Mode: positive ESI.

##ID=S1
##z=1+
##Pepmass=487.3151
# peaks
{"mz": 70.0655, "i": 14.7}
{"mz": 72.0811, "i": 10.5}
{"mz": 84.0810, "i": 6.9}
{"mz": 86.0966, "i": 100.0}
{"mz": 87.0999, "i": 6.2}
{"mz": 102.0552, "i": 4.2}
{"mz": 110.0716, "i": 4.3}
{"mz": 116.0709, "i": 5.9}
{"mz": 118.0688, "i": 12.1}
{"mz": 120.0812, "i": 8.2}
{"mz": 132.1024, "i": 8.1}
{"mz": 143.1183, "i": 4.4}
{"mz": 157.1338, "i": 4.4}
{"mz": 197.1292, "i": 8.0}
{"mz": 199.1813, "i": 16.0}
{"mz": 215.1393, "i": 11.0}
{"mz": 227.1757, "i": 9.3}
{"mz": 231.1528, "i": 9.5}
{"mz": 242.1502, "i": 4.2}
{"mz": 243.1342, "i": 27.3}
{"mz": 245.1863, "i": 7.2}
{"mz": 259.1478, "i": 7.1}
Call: Ion C23H43N4O7+, likely [M+H]+ of C23H42N4O7; structure open. It comes off at 2.7 min.
Peak assignments: m/z 245.1863 C12H25N2O3+ | m/z 243.1342 C11H19N2O4+ | m/z 242.1502 C11H20N3O3+ | m/z 227.1757 C12H23N2O2+ | m/z 215.1393 C10H19N2O3+ | m/z 199.1813 C11H23N2O+ | m/z 197.1292 C10H17N2O2+ | m/z 157.1338 C8H17N2O+ | m/z 143.1183 C7H15N2O+ | m/z 132.1024 C6H14NO2+ | m/z 120.0812 C8H10N+ | m/z 116.0709 C5H10NO2+ | m/z 110.0716 C5H8N3+ | m/z 102.0552 C4H8NO2+ | m/z 86.0966 C5H12N+ | m/z 84.0810 C5H10N+ | m/z 72.0811 C4H10N+ | m/z 70.0655 C4H8N+

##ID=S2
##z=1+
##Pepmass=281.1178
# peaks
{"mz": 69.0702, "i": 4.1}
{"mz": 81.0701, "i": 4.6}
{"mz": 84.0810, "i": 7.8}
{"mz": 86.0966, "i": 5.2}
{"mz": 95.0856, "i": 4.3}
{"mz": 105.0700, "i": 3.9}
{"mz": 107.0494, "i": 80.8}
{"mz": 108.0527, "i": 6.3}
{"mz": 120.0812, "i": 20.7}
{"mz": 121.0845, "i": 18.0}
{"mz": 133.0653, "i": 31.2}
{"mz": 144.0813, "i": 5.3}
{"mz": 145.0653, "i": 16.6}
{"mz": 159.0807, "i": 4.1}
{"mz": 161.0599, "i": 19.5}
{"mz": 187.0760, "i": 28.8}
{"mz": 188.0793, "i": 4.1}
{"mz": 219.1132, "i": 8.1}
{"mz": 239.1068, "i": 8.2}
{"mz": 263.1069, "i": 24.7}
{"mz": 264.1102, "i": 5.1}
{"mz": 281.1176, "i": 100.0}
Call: Formula only (level 4): ion C18H17O3+; adduct uncertain. It comes off at 2.7 min.
Peak assignments: m/z 281.1176 C18H17O3+ (precursor) | m/z 263.1069 C18H15O2+ (H2O lost) | m/z 239.1068 C16H15O2+ (C2H2O lost) | m/z 187.0760 C12H11O2+ (C6H6O lost) | m/z 161.0599 C10H9O2+ | m/z 159.0807 C11H11O+ | m/z 145.0653 C10H9O+ | m/z 133.0653 C9H9O+ | m/z 107.0494 C7H7O+ | m/z 105.0700 C8H9+ | m/z 95.0856 C7H11+ | m/z 81.0701 C6H9+ | m/z 69.0702 C5H9+

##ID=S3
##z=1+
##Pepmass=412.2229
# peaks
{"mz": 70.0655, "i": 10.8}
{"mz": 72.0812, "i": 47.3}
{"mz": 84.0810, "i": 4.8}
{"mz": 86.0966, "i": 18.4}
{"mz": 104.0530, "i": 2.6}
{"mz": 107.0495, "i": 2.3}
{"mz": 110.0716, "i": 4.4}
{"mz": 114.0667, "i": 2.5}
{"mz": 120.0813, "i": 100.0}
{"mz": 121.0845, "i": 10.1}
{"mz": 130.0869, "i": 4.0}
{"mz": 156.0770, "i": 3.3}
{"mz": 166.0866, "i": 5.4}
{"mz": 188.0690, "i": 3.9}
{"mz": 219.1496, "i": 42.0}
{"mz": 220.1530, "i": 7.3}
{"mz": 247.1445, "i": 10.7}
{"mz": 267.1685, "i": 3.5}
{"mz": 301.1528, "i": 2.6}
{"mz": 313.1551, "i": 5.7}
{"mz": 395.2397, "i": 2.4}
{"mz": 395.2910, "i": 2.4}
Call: Ion C23H30N3O4+, likely [M+H]+ of C23H29N3O4; structure open. It comes off at 2.8 min.
Peak assignments: m/z 313.1551 C18H21N2O3+ (C5H9NO lost) | m/z 247.1445 C14H19N2O2+ | m/z 219.1496 C13H19N2O+ | m/z 166.0866 C9H12NO2+ | m/z 120.0813 C8H10N+ | m/z 110.0716 C5H8N3+ | m/z 86.0966 C5H12N+ | m/z 84.0810 C5H10N+ | m/z 72.0812 C4H10N+ | m/z 70.0655 C4H8N+
Structure candidates for C23H29N3O4 [M+H]+, most likely first: Val-Phe-Phe, CC(C)C(N)C(=O)NC(Cc1ccccc1)C(=O)NC(Cc1ccccc1)C(=O)O: 0.08 | Phe-Val-Phe, CC(C)C(NC(=O)C(N)Cc1ccccc1)C(=O)NC(Cc1ccccc1)C(=O)O: 0.04 | other: 0.88

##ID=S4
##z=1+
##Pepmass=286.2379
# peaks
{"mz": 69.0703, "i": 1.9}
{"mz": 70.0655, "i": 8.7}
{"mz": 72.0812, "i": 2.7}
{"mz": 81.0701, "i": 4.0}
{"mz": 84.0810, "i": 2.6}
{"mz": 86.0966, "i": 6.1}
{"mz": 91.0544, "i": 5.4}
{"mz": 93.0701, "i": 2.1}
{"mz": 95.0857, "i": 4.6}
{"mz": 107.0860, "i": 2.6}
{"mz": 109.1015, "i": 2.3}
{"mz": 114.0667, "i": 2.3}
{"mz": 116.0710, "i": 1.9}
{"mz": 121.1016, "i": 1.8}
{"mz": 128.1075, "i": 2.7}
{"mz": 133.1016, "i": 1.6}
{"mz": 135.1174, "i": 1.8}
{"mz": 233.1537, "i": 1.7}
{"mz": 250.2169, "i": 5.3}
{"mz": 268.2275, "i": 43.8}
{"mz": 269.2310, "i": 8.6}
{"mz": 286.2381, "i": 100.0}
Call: Ion C16H32NO3+, likely [M+H]+ of C16H31NO3; structure open. It comes off at 2.8 min.
Peak assignments: m/z 286.2381 C16H32NO3+ (precursor) | m/z 268.2275 C16H30NO2+ (H2O lost) | m/z 250.2169 C16H28NO+ (2 H2O lost) | m/z 135.1174 C10H15+ | m/z 128.1075 C7H14NO+ | m/z 121.1016 C9H13+ | m/z 116.0710 C5H10NO2+ | m/z 109.1015 C8H13+ | m/z 107.0860 C8H11+ | m/z 95.0857 C7H11+ | m/z 93.0701 C7H9+ | m/z 91.0544 C7H7+ | m/z 86.0966 C5H12N+ | m/z 84.0810 C5H10N+ | m/z 81.0701 C6H9+ | m/z 72.0812 C4H10N+ | m/z 70.0655 C4H8N+ | m/z 69.0703 C5H9+
Structure candidates for C16H31NO3 [M+H]+, most likely first: CC1NC(CCCCCCCCCC(=O)O)CCC1O (in silico): 0.13 | other: 0.87

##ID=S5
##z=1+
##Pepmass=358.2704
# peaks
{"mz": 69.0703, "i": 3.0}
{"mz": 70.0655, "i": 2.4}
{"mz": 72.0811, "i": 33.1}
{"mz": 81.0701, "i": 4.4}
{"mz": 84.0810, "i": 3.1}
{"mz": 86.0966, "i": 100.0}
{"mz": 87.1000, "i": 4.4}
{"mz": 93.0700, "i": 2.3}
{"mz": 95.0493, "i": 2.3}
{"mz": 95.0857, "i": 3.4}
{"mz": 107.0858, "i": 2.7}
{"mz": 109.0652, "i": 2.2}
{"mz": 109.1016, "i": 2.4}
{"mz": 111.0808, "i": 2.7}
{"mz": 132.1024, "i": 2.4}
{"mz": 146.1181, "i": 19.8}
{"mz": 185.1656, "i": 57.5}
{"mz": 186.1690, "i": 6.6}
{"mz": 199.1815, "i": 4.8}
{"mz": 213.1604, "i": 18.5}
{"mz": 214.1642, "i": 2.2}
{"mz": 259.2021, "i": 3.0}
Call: Ion C18H36N3O4+, likely [M+H]+ of C18H35N3O4; structure open. Class: Polypeptides. It comes off at 2.9 min.
Peak assignments: m/z 213.1604 C11H21N2O2+ | m/z 199.1815 C11H23N2O+ | m/z 185.1656 C10H21N2O+ | m/z 146.1181 C7H16NO2+ | m/z 86.0966 C5H12N+ | m/z 81.0701 C6H9+ | m/z 72.0811 C4H10N+

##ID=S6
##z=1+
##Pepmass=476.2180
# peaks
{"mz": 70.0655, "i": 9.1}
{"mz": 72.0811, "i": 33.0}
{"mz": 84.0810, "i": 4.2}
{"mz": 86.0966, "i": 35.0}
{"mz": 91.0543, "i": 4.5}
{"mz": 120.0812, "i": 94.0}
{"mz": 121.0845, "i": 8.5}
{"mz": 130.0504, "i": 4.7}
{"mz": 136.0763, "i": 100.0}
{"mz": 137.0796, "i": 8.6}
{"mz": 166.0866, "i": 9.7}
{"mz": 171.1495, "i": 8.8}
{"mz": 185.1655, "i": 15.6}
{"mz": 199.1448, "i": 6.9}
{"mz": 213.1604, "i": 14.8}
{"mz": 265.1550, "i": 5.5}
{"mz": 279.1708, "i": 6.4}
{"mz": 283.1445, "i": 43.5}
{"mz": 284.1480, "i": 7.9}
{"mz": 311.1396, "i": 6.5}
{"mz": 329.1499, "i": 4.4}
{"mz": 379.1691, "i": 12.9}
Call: Ion C27H30N3O5+, likely [M+H]+ of C27H29N3O5; structure open. It comes off at 2.9 min.
Peak assignments: m/z 379.1691 C25H21N3O+• | m/z 329.1499 C18H21N2O4+ | m/z 311.1396 C18H19N2O3+ | m/z 283.1445 C17H19N2O2+ | m/z 279.1708 C15H23N2O3+ | m/z 265.1550 C14H21N2O3+ | m/z 213.1604 C11H21N2O2+ | m/z 199.1448 C10H19N2O2+ | m/z 185.1655 C10H21N2O+ | m/z 171.1495 C9H19N2O+ | m/z 166.0866 C9H12NO2+ | m/z 136.0763 C8H10NO+ | m/z 130.0504 C5H8NO3+ | m/z 120.0812 C8H10N+ | m/z 91.0543 C7H7+ | m/z 86.0966 C5H12N+ | m/z 84.0810 C5H10N+ | m/z 72.0811 C4H10N+ | m/z 70.0655 C4H8N+
Structure candidates for C27H29N3O5 [M+H]+, most likely first: Phe-Tyr-Phe, NC(Cc1ccccc1)C(=O)NC(Cc1ccc(O)cc1)C(=O)NC(Cc1ccccc1)C(=O)O: 0.47 | Phe-Phe-Tyr, NC(Cc1ccccc1)C(=O)NC(Cc1ccccc1)C(=O)NC(Cc1ccc(O)cc1)C(=O)O: 0.10 | Tyr-Phe-Phe, NC(Cc1ccc(O)cc1)C(=O)NC(Cc1ccccc1)C(=O)NC(Cc1ccccc1)C(=O)O: 0.09 | other: 0.34

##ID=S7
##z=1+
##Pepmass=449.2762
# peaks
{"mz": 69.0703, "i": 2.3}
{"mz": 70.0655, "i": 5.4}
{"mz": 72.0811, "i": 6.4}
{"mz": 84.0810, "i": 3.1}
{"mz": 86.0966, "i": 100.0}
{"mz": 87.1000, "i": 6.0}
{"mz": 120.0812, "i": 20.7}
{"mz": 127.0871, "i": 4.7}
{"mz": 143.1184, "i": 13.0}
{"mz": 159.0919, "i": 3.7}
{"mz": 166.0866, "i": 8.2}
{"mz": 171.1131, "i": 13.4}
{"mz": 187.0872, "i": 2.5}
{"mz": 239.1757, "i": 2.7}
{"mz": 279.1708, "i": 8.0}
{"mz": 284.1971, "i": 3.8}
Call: Ion C23H37N4O5+, likely [M+H]+ of C23H36N4O5; structure open. Class: Polypeptides. It comes off at 2.9 min.
Peak assignments: m/z 279.1708 C15H23N2O3+ | m/z 171.1131 C8H15N2O2+ | m/z 166.0866 C9H12NO2+ | m/z 143.1184 C7H15N2O+ | m/z 127.0871 C6H11N2O+ | m/z 120.0812 C8H10N+ | m/z 86.0966 C5H12N+ | m/z 72.0811 C4H10N+ | m/z 70.0655 C4H8N+

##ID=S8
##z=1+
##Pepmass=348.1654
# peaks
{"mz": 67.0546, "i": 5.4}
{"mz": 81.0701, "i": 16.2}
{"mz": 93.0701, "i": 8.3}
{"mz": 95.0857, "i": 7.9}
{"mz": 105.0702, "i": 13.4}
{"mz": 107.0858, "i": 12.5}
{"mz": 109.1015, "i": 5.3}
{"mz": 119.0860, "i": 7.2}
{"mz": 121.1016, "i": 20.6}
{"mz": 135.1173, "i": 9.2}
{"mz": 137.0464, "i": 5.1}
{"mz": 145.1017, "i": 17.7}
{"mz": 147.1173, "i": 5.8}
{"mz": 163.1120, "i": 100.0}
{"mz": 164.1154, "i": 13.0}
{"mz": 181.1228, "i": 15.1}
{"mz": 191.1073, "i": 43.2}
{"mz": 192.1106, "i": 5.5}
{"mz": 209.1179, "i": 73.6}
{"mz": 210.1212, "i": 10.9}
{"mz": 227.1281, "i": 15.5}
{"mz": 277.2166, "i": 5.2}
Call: Ion C15H26NO8+, likely [M+NH4]+ of C15H22O8; structure open. It comes off at 3.1 min.
Peak assignments: m/z 227.1281 C12H19O4+ | m/z 209.1179 C12H17O3+ | m/z 191.1073 C12H15O2+ | m/z 181.1228 C11H17O2+ | m/z 163.1120 C11H15O+ | m/z 147.1173 C11H15+ | m/z 145.1017 C11H13+ | m/z 135.1173 C10H15+ | m/z 121.1016 C9H13+ | m/z 119.0860 C9H11+ | m/z 109.1015 C8H13+ | m/z 107.0858 C8H11+ | m/z 105.0702 C8H9+ | m/z 95.0857 C7H11+ | m/z 93.0701 C7H9+ | m/z 81.0701 C6H9+ | m/z 67.0546 C5H7+

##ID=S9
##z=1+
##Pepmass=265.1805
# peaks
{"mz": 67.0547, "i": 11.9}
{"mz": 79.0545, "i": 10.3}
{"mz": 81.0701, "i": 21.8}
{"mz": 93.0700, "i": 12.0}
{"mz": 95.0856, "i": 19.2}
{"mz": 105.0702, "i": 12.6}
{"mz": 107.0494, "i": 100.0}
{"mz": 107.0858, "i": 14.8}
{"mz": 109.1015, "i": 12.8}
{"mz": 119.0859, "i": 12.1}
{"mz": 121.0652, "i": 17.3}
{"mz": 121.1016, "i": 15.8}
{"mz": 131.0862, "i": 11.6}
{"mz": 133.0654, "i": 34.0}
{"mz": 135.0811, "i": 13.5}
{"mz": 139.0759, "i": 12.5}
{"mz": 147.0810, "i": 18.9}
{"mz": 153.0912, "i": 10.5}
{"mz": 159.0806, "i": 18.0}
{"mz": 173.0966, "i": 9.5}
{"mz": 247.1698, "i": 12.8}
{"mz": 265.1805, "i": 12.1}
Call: The ion is C16H25O3+. It comes off at 3.1 min.
Peak assignments: m/z 265.1805 C16H25O3+ (precursor) | m/z 247.1698 C16H23O2+ (H2O lost) | m/z 153.0912 C9H13O2+ | m/z 147.0810 C10H11O+ | m/z 139.0759 C8H11O2+ | m/z 135.0811 C9H11O+ | m/z 133.0654 C9H9O+ | m/z 131.0862 C10H11+ | m/z 121.1016 C9H13+ | m/z 121.0652 C8H9O+ | m/z 119.0859 C9H11+ | m/z 109.1015 C8H13+ | m/z 107.0858 C8H11+ | m/z 107.0494 C7H7O+ | m/z 105.0702 C8H9+ | m/z 95.0856 C7H11+ | m/z 93.0700 C7H9+ | m/z 81.0701 C6H9+ | m/z 79.0545 C6H7+ | m/z 67.0547 C5H7+

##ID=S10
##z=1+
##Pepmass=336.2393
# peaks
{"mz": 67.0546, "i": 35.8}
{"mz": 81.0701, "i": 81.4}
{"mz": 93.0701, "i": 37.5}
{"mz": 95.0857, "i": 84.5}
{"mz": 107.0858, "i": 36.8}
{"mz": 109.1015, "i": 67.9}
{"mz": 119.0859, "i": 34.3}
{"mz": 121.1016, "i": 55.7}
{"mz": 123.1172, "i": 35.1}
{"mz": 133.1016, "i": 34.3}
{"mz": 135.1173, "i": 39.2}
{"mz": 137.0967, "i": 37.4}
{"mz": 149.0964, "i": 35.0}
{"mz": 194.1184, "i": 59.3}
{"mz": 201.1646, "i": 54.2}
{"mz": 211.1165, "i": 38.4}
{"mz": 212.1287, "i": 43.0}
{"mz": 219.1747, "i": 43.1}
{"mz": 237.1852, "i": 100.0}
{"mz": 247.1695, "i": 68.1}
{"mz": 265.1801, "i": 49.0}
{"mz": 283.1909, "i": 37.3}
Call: The ion is C16H34NO6+. Class: Fatty Acyls. It comes off at 3.1 min.
Peak assignments: m/z 283.1909 C16H27O4+ (2 H2O + NH3 lost) | m/z 265.1801 C16H25O3+ (H9NO3 lost) | m/z 247.1695 C16H23O2+ (H11NO4 lost) | m/z 237.1852 C15H25O2+ (CH9NO4 lost) | m/z 219.1747 C15H23O+ | m/z 201.1646 C15H21+ | m/z 149.0964 C10H13O+ | m/z 137.0967 C9H13O+ | m/z 135.1173 C10H15+ | m/z 133.1016 C10H13+ | m/z 123.1172 C9H15+ | m/z 121.1016 C9H13+ | m/z 119.0859 C9H11+ | m/z 109.1015 C8H13+ | m/z 107.0858 C8H11+ | m/z 95.0857 C7H11+ | m/z 93.0701 C7H9+ | m/z 81.0701 C6H9+ | m/z 67.0546 C5H7+

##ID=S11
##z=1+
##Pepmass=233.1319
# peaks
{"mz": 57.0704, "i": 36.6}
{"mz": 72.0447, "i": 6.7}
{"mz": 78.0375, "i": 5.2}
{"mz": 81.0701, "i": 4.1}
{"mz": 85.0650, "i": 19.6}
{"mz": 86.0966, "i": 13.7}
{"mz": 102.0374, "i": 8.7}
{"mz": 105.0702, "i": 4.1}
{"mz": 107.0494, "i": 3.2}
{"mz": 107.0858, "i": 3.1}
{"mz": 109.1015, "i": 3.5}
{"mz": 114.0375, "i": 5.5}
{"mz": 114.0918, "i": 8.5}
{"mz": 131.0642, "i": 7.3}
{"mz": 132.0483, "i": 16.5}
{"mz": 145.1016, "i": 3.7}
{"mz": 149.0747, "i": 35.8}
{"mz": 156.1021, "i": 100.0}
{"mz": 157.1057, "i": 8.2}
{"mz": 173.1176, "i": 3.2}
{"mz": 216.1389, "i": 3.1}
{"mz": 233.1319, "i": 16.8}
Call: Ion C10H21N2O2S+, likely [M+H]+ of C10H20N2O2S; structure open. Class: Carboxylic acids and derivatives. It comes off at 3.2 min.
Peak assignments: m/z 233.1319 C10H21N2O2S+ (precursor) | m/z 156.1021 C8H14NO2+ (C2H7NS lost) | m/z 149.0747 C5H13N2OS+ (C5H8O lost) | m/z 132.0483 C5H10NOS+ | m/z 131.0642 C5H11N2S+ | m/z 114.0918 C6H12NO+ | m/z 114.0375 C5H8NS+ | m/z 105.0702 C8H9+ | m/z 102.0374 C4H8NS+ | m/z 86.0966 C5H12N+ | m/z 85.0650 C5H9O+ | m/z 81.0701 C6H9+ | m/z 78.0375 C2H8NS+ | m/z 72.0447 C3H6NO+ | m/z 57.0704 C4H9+
Structure candidates for C10H20N2O2S [M+H]+, most likely first: CCC(C)C(=O)NCCC(=O)NCCS (in silico): 0.15 | other: 0.85

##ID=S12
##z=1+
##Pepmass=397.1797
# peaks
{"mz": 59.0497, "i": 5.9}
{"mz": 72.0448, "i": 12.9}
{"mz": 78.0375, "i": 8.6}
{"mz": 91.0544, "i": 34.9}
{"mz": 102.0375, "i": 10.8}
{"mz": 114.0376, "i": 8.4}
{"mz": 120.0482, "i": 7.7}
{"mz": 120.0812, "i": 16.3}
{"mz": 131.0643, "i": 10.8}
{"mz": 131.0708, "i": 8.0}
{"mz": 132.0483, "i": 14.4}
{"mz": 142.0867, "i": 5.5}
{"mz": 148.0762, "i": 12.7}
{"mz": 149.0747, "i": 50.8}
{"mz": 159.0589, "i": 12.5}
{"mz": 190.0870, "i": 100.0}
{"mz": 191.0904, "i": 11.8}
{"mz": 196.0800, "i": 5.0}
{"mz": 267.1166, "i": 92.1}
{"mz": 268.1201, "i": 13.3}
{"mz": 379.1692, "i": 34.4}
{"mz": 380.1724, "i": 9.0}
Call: Ion C19H29N2O5S+, likely [M+H]+ of C19H28N2O5S; structure open. It comes off at 3.3 min.
Peak assignments: m/z 379.1692 C19H27N2O4S+ (H2O lost) | m/z 267.1166 C13H19N2O2S+ | m/z 196.0800 C10H14NOS+ | m/z 190.0870 C11H12NO2+ | m/z 159.0589 C6H11N2OS+ | m/z 149.0747 C5H13N2OS+ | m/z 148.0762 C9H10NO+ | m/z 142.0867 C7H12NO2+ | m/z 132.0483 C5H10NOS+ | m/z 131.0708 C6H11O3+ | m/z 131.0643 C5H11N2S+ | m/z 120.0812 C8H10N+ | m/z 120.0482 C4H10NOS+ | m/z 114.0376 C5H8NS+ | m/z 102.0375 C4H8NS+ | m/z 91.0544 C7H7+ | m/z 78.0375 C2H8NS+ | m/z 72.0448 C3H6NO+ | m/z 59.0497 C3H7O+
Structure candidates for C19H28N2O5S [M+H]+, most likely first: CC(C)(CO)C(O)C(=O)NCCC(=O)NCCSC(=O)Cc1ccccc1 (in silico): 0.21 | other: 0.79

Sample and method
Sample origin: Mus musculus
Instrument: Q-Exactive
Material: feces
Data set: assorted dataset
